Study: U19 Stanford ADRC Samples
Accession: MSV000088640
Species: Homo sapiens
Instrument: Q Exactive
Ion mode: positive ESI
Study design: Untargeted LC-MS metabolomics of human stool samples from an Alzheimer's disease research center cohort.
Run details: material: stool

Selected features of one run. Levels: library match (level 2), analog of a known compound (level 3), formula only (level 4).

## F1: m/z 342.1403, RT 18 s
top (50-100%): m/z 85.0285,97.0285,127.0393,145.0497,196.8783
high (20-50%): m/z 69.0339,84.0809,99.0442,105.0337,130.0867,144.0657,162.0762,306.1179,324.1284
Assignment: The ion is C12H24NO10+. (p = 1.00)

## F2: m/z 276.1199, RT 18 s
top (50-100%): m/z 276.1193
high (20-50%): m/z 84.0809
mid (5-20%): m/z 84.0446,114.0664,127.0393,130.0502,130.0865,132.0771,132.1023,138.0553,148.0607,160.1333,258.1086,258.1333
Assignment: The ion is C10H18N3O6+. (p = 0.95)

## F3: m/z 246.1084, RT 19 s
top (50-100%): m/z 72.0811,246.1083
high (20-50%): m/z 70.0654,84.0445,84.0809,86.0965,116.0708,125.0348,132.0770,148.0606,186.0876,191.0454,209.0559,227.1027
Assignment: The ion is C9H16N3O5+. (p = 0.96)

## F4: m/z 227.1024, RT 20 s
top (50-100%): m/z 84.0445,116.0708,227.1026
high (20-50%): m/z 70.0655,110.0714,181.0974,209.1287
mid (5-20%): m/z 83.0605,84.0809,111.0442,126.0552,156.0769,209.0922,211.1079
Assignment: The ion is C10H15N2O4+. Class: Carboxylic acids and derivatives. (p = 1.00)

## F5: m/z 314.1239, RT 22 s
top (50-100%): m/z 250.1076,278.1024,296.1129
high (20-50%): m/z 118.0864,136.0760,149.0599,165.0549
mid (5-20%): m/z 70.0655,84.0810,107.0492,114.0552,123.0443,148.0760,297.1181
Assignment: Likely formula C14H19NO7 ([M+H]+, ion C14H20NO7+). Class: Carboxylic acids and derivatives. (p = 0.97).
Ranked candidates for C14H19NO7 [M+H]+: O=C(O)C(Cc1ccc(O)cc1)NCC1(O)OCC(O)C1O (in silico) 13%; O=C(O)C(Cc1ccc(O)cc1)NCC(=O)C(O)C(O)CO (in silico) 6%; not listed 81%

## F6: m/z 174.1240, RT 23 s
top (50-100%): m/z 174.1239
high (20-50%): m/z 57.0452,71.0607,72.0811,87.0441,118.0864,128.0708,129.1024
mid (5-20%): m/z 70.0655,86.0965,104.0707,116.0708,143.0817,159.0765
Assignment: Likely formula C7H15N3O2 ([M+H]+, ion C7H16N3O2+). Class: Carboxylic acids and derivatives. (p = 0.81).
Ranked candidates for C7H15N3O2 [M+H]+: CN=C(N)NC(C(=O)O)C(C)C (in silico) 5%; CN=C(NC)NCCCC(=O)O (in silico) 4%; NIO, CC(=N)NCCCC(N)C(=O)O 4%; not listed 87%

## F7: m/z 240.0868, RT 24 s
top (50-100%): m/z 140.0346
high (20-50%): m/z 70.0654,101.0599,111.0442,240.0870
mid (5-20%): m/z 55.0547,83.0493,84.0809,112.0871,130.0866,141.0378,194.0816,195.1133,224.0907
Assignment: Likely formula C11H13NO5 ([M+H]+, ion C11H14NO5+). (p = 0.91)

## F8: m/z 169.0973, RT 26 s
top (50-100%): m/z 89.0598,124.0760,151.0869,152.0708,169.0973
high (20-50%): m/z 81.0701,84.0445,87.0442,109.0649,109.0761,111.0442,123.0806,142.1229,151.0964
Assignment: The ion is C8H13N2O2+. (p = 1.00)

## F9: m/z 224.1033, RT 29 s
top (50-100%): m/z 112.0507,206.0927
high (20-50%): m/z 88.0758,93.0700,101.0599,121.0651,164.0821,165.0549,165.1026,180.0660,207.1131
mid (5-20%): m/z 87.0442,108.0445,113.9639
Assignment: Likely formula C10H13N3O3 ([M+H]+, ion C10H14N3O3+). (p = 0.80)

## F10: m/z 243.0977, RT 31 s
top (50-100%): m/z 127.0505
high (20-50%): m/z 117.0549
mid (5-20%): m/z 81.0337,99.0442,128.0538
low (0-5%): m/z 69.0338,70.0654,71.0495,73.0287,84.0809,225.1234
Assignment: C10H14N2O5, seen as [M+H]+. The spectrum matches Thymidine, Cc1cn(C2CC(O)C(CO)O2)c(=O)nc1O (MSI level 2). (Pyrimidine nucleosides)

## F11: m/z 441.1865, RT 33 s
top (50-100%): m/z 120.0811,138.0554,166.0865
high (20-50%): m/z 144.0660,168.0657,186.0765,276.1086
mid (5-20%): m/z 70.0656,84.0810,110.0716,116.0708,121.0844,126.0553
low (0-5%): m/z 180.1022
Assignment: Likely formula C20H28N2O9 ([M+H]+, ion C20H29N2O9+). (p = 0.98)

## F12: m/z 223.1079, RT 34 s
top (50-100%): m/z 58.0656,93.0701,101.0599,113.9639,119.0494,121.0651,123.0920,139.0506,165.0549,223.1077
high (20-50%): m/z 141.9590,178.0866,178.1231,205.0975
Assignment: Likely formula C11H14N2O3 ([M+H]+, ion C11H15N2O3+). (p = 0.82)

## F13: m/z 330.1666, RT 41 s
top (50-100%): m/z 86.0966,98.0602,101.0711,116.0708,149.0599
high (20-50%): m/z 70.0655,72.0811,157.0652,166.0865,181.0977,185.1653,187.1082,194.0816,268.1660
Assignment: Ion formula probably C14H24N3O6+. (p = 0.56)

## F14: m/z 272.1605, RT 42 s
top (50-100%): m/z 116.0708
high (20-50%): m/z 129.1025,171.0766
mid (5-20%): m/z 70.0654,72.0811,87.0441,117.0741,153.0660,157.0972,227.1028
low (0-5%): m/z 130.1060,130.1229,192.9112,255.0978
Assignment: Likely formula C12H21N3O4 ([M+H]+, ion C12H22N3O4+). Class: Carboxylic acids and derivatives. (p = 0.98).
Ranked candidates for C12H21N3O4 [M+H]+: Gly-Val-Pro, CC(C)C(NC(=O)CN)C(=O)N1CCCC1C(=O)O 13%; CCC(C)C(NC(N)=O)C(=O)N1CCCC1C(=O)O (in silico) 4%; not listed 83%

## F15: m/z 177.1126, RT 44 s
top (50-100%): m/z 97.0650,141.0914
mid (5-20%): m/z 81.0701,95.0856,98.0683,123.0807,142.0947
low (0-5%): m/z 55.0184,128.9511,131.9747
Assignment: The ion is C8H17O4+. (p = 1.00)

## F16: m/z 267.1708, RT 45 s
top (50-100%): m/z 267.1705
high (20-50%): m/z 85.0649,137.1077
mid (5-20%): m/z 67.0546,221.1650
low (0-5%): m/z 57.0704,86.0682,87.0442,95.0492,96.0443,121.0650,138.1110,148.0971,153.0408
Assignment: The ion is C14H23N2O3+. (p = 0.98)

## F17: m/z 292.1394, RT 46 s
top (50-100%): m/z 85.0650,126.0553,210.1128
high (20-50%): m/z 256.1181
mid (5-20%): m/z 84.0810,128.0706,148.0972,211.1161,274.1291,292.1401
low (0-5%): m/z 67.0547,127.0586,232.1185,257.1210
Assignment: Likely formula C12H21NO7 ([M+H]+, ion C12H22NO7+). (p = 0.93)

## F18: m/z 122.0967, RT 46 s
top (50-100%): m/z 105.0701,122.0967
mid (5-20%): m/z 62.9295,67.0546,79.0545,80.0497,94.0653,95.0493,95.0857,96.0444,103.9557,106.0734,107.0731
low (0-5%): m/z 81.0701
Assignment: The ion is C8H12N+. (p = 1.00)

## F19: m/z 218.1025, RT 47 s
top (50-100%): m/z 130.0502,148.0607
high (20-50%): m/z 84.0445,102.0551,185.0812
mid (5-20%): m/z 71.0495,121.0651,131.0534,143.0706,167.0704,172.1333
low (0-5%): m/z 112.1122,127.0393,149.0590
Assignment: Likely formula C9H15NO5 ([M+H]+, ion C9H16NO5+). Class: Carboxylic acids and derivatives. (p = 0.95).
Ranked candidates for C9H15NO5 [M+H]+: 2-(butanoylamino)pentanedioic acid, CCCC(=O)NC(CCC(=O)O)C(=O)O 42%; not listed 58%

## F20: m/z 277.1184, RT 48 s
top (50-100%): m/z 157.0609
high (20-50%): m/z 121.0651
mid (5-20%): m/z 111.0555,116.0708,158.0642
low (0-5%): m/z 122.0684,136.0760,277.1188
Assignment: Ion formula probably C14H17N2O4+. (p = 0.58)

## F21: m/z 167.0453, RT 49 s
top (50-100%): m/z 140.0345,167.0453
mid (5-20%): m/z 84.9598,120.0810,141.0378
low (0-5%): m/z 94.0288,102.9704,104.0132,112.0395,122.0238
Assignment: Likely formula C7H6N2O3 ([M+H]+, ion C7H7N2O3+). Class: Pyridines and derivatives. (p = 0.98).
Ranked candidates for C7H6N2O3 [M+H]+: 6-carbamoylpyridine-2-carboxylic acid, NC(=O)c1cccc(C(=O)O)n1 12%; 2-carbamoylpyridine-4-carboxylic acid, NC(=O)c1cc(C(=O)O)ccn1 8%; not listed 80%

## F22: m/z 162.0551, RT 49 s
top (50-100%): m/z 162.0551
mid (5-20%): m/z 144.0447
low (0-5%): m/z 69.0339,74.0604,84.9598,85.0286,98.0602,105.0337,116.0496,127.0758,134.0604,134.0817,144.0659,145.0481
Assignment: Likely formula C9H7NO2 ([M+H]+, ion C9H8NO2+). (p = 0.96).
Ranked candidates for C9H7NO2 [M+H]+: Quinoline-4,8-diol, Oc1ccnc2c(O)cccc12 10%; 3-iminoindene-2,5-diol, N=C1C(O)=Cc2ccc(O)cc21 7%; 2,8-Quinolinediol, O=c1ccc2cccc(O)c2[nH]1 6%; not listed 77%

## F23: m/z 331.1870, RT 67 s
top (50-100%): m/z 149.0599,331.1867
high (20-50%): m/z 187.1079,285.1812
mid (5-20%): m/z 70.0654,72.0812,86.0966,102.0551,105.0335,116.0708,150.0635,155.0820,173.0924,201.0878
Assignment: Ion formula probably C15H27N2O6+. (p = 0.61)

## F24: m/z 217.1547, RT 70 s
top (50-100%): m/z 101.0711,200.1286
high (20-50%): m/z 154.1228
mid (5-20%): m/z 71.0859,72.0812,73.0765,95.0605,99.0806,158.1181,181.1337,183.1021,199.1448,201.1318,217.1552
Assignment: Likely formula C10H20N2O3 ([M+H]+, ion C10H21N2O3+). Class: Carboxylic acids and derivatives. (p = 0.95).
Ranked candidates for C10H20N2O3 [M+H]+: CCCCCC(=O)NC(CCN)C(=O)O (in silico) 22%; not listed 78%

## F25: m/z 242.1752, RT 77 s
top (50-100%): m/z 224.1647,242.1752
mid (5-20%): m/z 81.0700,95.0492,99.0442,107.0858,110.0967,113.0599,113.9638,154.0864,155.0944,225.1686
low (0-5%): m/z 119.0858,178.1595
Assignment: Likely formula C13H23NO3 ([M+H]+, ion C13H24NO3+). (p = 0.84)

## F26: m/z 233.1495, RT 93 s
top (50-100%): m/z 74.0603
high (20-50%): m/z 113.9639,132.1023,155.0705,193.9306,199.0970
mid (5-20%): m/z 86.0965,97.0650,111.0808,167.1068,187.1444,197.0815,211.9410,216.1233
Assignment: The ion is C10H21N2O4+. Class: Carboxylic acids and derivatives. (p = 0.99)

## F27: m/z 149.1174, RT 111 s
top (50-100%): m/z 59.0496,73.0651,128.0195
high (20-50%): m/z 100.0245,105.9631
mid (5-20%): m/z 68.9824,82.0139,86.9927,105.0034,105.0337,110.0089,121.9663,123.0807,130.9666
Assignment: Likely formula C7H16O3 ([M+H]+, ion C7H17O3+). Class: Organooxygen compounds. (p = 0.96)

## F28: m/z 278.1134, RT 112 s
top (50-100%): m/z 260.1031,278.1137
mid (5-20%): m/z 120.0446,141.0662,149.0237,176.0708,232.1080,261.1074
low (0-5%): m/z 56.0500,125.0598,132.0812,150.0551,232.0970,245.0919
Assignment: The ion is C13H16N3O4+. (p = 0.99)

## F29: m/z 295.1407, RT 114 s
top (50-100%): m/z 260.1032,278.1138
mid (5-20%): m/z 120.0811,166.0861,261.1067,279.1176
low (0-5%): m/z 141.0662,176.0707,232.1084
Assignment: Likely formula C13H15N3O4 ([M+NH4]+, ion C13H19N4O4+). (p = 0.81)

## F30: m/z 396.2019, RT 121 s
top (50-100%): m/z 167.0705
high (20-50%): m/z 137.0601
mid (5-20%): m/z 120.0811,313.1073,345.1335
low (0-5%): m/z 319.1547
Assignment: Likely formula C20H26O7 ([M+NH4]+, ion C20H30NO7+). (p = 0.97)
